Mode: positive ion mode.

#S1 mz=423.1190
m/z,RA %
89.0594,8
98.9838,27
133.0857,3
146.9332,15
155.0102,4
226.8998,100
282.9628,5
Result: No confident match or formula. tR 606 s.

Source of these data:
Organism or sample type: Escherichia coli
MS platform: Orbitrap ID-X
Extract: methanol pellet extraction
Method: Orbitrap ID-X LC-MS/MS
Medium: M20
Data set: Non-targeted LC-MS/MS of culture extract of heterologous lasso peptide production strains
